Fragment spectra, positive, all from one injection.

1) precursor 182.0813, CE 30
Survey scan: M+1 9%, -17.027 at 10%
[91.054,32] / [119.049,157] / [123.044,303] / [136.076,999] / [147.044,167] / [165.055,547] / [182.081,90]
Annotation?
[M+H]+ of Tyrosine (C9H11NO3); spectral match. NC(Cc1ccc(O)cc1)C(=O)O. (Organic acids and derivatives / Carboxylic acids and derivatives). Elutes at 1.5 min.
Peak assignments: 182.081 precursor | 165.055 C9H9O3+ | 147.044 C9H7O2+ | 136.076 C8H10NO+ | 123.044 C7H7O2+ | 119.049 C8H7O+ | 91.054 C7H7+

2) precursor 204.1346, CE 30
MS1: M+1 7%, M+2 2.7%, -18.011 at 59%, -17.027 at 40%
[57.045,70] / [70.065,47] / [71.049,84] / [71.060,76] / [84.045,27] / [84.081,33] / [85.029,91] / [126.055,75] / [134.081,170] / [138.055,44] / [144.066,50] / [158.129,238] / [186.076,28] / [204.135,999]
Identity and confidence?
C8H18N3O3+; most likely C8H17N3O3 as [M+H]+. No structure assigned. Elutes at 1.4 min.
Possible structures for C8H17N3O3 [M+H]+ (probability): CN=C(NC)NCCCC(O)C(=O)O (in silico) 19% | not listed 81%
Peak assignments: 204.135 precursor | 158.129 C7H16N3O+ | 144.066 C6H10NO3+ | 134.081 C5H12NO3+ | 126.055 C6H8NO2+ | 85.029 C4H5O2+ | 84.081 C5H10N+ | 84.045 C4H6NO+ | 71.060 C3H7N2+ | 71.049 C4H7O+ | 70.065 C4H8N+ | 57.045 C2H5N2+

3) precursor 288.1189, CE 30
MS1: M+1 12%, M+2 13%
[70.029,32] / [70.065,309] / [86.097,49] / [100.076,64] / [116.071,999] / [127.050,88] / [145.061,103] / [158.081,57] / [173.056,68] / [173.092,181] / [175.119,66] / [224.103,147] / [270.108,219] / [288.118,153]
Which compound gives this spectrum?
C11H18N3O6+; most likely C11H17N3O6 as [M+H]+. No structure assigned. Elutes at 1.5 min.
Possible structures for C11H17N3O6 [M+H]+ (probability): Asp-Gly-Pro, NC(CC(=O)O)C(=O)NCC(=O)N1CCCC1C(=O)O 27% | NC(CC(=O)NCC(=O)N1CCCC1C(=O)O)C(=O)O (in silico) 9% | not listed 64%
Peak assignments: 288.118 precursor | 270.108 C11H16N3O5+ | 224.103 C10H14N3O3+ | 173.092 C7H13N2O3+ | 173.056 C6H9N2O4+ | 158.081 C7H12NO3+ | 145.061 C5H9N2O3+ | 127.050 C5H7N2O2+ | 116.071 C5H10NO2+ | 100.076 C5H10NO+ | 86.097 C5H12N+ | 70.065 C4H8N+

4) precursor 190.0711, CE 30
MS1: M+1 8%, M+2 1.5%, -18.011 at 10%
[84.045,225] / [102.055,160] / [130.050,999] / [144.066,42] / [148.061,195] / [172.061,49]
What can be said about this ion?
C7H11NO5, seen as [M+H]+. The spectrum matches N-acetyl-dl-glutamic acid, CC(O)=NC(CCC(=O)O)C(=O)O (MSI level 2). Class: Organic acids and derivatives > Carboxylic acids and derivatives. Elutes at 1.5 min.
Peak assignments: 172.061 C7H10NO4+ | 148.061 C5H10NO4+ | 144.066 C6H10NO3+ | 130.050 C5H8NO3+ from *CC(N=C(C)O)C(=O)O | 102.055 C4H8NO2+ | 84.045 C4H6NO+

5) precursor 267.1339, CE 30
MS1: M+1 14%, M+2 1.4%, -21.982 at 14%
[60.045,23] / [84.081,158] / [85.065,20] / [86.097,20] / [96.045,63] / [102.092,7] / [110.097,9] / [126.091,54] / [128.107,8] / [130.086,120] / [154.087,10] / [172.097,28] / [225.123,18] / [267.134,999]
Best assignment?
C13H19N2O4+; most likely C13H18N2O4 as [M+H]+. No structure assigned. Likely class: Carboxylic acids and derivatives. Elutes at 1.5 min.
Possible structures for C13H18N2O4 [M+H]+ (probability): CC(=O)NC(CCCCn1ccc(=O)cc1)C(=O)O (in silico) 12% | CC(=O)NC(CCCC[n+]1cccc(O)c1)C(=O)[O-] (in silico) 3% | not listed 85%
Peak assignments: 267.134 precursor | 225.123 C11H17N2O3+ | 172.097 C8H14NO3+ | 154.087 C8H12NO2+ | 130.086 C6H12NO2+ | 128.107 C7H14NO+ | 126.091 C7H12NO+ | 110.097 C7H12N+ | 102.092 C5H12NO+ | 96.045 C5H6NO+ | 86.097 C5H12N+ | 85.065 C5H9O+ | 84.081 C5H10N+ | 60.045 C2H6NO+

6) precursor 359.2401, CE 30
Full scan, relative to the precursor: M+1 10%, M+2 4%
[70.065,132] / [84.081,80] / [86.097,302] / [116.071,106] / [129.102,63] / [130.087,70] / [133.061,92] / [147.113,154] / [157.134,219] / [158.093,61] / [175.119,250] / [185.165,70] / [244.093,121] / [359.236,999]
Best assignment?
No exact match. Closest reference: leucylisoleucylarginine, CCC(C)C(NC(=O)C(N)CC(C)C)C(=O)NC(CCCN=C(N)N)C(=O)O ([M+H]+ 401.2871), shifted by -42.0470 (-C3H6). So [M+H]+ of C15H30N6O4. Treat the relationship as a lead only. Elutes at 1.5 min.
Peak assignments: 175.119 C6H15N4O2+ | 158.093 C6H12N3O2+ | 157.134 C8H17N2O+ | 147.113 C6H15N2O2+ | 130.087 C6H12NO2+ | 129.102 C6H13N2O+ | 116.071 C5H10NO2+ | 86.097 C5H12N+ | 84.081 C5H10N+ | 70.065 C4H8N+

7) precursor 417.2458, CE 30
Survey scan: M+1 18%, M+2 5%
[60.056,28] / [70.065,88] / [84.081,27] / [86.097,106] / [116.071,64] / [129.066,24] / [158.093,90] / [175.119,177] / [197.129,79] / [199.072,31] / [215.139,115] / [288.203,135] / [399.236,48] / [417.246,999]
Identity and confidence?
The ion is C17H33N6O6+. Likely class: Polypeptides. Elutes at 1.5 min.
Peak assignments: 417.246 precursor | 399.236 C17H31N6O5+ | 288.203 C12H26N5O3+ | 215.139 C10H19N2O3+ | 199.072 C8H11N2O4+ | 197.129 C10H17N2O2+ | 175.119 C6H15N4O2+ | 158.093 C6H12N3O2+ | 129.066 C5H9N2O2+ | 116.071 C5H10NO2+ | 86.097 C5H12N+ | 84.081 C5H10N+ | 70.065 C4H8N+

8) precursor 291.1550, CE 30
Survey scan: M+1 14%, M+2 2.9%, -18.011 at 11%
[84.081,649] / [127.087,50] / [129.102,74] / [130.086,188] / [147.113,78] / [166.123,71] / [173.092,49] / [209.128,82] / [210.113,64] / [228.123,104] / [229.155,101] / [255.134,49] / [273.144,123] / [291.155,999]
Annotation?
C12H23N2O6+; most likely C12H22N2O6 as [M+H]+. No structure assigned. Likely class: Carboxylic acids and derivatives. Elutes at 1.5 min.
Possible structures for C12H22N2O6 [M+H]+ (probability): CC(O)(CC(=O)O)CC(=O)NCCCCC(N)C(=O)O (in silico) 16% | CC(O)(CC(=O)O)CC(=O)NC(CCCCN)C(=O)O 10% | not listed 74%
Peak assignments: 291.155 precursor | 273.144 C12H21N2O5+ | 255.134 C12H19N2O4+ | 229.155 C11H21N2O3+ | 228.123 C11H18NO4+ | 210.113 C11H16NO3+ | 209.128 C11H17N2O2+ | 173.092 C7H13N2O3+ | 166.123 C10H16NO+ | 147.113 C6H15N2O2+ | 130.086 C6H12NO2+ | 129.102 C6H13N2O+ | 127.087 C6H11N2O+ | 84.081 C5H10N+

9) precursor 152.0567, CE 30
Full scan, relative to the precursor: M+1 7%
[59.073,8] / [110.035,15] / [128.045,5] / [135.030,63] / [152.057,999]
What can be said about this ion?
The ion is C5H6N5O+. Elutes at 1.5 min.
Peak assignments: 152.057 precursor | 135.030 C5H3N4O+ | 110.035 C4H4N3O+

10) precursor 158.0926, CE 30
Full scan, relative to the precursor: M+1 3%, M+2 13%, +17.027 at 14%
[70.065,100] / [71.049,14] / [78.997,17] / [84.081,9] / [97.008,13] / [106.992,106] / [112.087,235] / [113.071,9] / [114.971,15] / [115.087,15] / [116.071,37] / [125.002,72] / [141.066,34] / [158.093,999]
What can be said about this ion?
C6H12N3O2+; most likely C6H11N3O2 as [M+H]+. No structure assigned. Likely class: Carboxylic acids and derivatives. Elutes at 1.4 min.
Possible structures for C6H11N3O2 [M+H]+ (probability): NC1=NCCCC(C(=O)O)N1 24% | not listed 76%
Peak assignments: 158.093 precursor | 141.066 C6H9N2O2+ | 116.071 C5H10NO2+ | 115.087 C5H11N2O+ | 112.087 C5H10N3+ | 71.049 C4H7O+ | 70.065 C4H8N+

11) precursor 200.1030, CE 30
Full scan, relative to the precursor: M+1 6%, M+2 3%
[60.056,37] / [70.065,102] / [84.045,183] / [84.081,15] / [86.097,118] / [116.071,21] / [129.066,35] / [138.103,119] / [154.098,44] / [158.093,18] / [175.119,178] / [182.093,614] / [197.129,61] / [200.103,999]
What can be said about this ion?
The ion is C8H14N3O3+. Elutes at 1.5 min.
Possible structures for C8H13N3O3 [M+H]+ (probability): 2-(2-hydroxyethylamino)-3-(1H-imidazol-5-yl)propanoic acid, O=C(O)C(Cc1cnc[nH]1)NCCO 9% | CC(O)NC(Cc1cnc[nH]1)C(=O)O (in silico) 6% | not listed 85%
Peak assignments: 200.103 precursor | 182.093 C8H12N3O2+ | 154.098 C7H12N3O+ | 138.103 C7H12N3+ | 129.066 C5H9N2O2+ | 86.097 C5H12N+ | 84.045 C4H6NO+ | 70.065 C4H8N+

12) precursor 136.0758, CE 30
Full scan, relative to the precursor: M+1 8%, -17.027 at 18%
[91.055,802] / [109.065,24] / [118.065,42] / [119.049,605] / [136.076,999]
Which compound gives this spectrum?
The ion is C8H10NO+. Possibly formed in the source. Elutes at 1.5 min.
Peak assignments: 136.076 precursor | 119.049 C8H7O+ | 118.065 C8H8N+ | 91.055 C7H7+

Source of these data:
Instrument: Thermo Q Exactive Orbitrap
Study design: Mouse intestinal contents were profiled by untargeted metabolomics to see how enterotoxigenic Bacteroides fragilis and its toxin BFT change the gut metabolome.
Run type: pooled QC
Sample: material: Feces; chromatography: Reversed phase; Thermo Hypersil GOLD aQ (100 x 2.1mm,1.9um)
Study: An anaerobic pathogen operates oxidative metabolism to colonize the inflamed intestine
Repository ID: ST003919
